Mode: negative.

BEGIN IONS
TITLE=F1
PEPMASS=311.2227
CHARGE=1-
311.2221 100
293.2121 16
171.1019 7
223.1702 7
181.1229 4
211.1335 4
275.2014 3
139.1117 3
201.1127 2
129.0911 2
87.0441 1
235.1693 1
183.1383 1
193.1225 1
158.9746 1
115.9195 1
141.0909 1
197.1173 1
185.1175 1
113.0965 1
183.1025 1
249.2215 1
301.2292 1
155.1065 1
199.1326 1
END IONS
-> Ion C18H31O4-, likely [M-H]- of C18H32O4; structure open. RT = 1.3 min Energy setting: 25.
Assigned peaks: 311.2221 precursor; 293.2121 C18H29O3-; 275.2014 C18H27O2-; 235.1693 C15H23O2-; 223.1702 C14H23O2-; 211.1335 C12H19O3-; 201.1127 C10H17O4-; 197.1173 C11H17O3-; 193.1225 C12H17O2-; 185.1175 C10H17O3-; 183.1383 C11H19O2-; 181.1229 C11H17O2-; 171.1019 C9H15O3-; 129.0911 C7H13O2-; 113.0965 C7H13O-

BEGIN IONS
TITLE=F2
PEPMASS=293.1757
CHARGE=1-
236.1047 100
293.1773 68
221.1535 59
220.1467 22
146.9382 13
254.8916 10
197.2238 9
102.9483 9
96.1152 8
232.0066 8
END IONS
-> Ion C17H25O4-, likely [M-H]- of C17H26O4; structure open. RT = 0.1 min Energy setting: 25.
Candidates for C17H26O4 [M-H]-, with the chance of each: 36% CC(C)(C)C1=CC(O)(CCC(=O)O)C=C(C(C)(C)C)C1=O; 4% CCOC(=O)C1=CC(O)(C(C)(C)C)C(=O)C(C(C)(C)C)=C1; 4% (3,5-ditert-butyl-4-hydroxyphenyl) 3-hydroxypropanoate, CC(C)(C)c1cc(OC(=O)CCO)cc(C(C)(C)C)c1O; 56% something else
Assigned peaks: 293.1773 precursor; 236.1047 C13H16O4-•; 221.1535 C14H21O2-; 220.1467 C14H20O2-•

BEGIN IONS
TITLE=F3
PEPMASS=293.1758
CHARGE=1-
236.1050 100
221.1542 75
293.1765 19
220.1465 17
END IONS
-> Ion C17H25O4-, likely [M-H]- of C17H26O4; structure open. RT = 1.3 min Energy setting: 25.
Candidates for C17H26O4 [M-H]-, with the chance of each: 37% CC(C)(C)C1=CC(O)(CCC(=O)O)C=C(C(C)(C)C)C1=O; 4% CCOC(=O)C1=CC(O)(C(C)(C)C)C(=O)C(C(C)(C)C)=C1; 4% (3,5-ditert-butyl-4-hydroxyphenyl) 3-hydroxypropanoate, CC(C)(C)c1cc(OC(=O)CCO)cc(C(C)(C)C)c1O; 55% something else
Assigned peaks: 293.1765 precursor; 236.1050 C13H16O4-•; 221.1542 C14H21O2-; 220.1465 C14H20O2-•

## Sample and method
Species: Mus musculus
Instrument: Thermo Q Exactive Plus Orbitrap
Material: liver
Method: negative mode, reversed phase C18
Genotype: wild type
Treatment: 24 h fasting, no NAC
This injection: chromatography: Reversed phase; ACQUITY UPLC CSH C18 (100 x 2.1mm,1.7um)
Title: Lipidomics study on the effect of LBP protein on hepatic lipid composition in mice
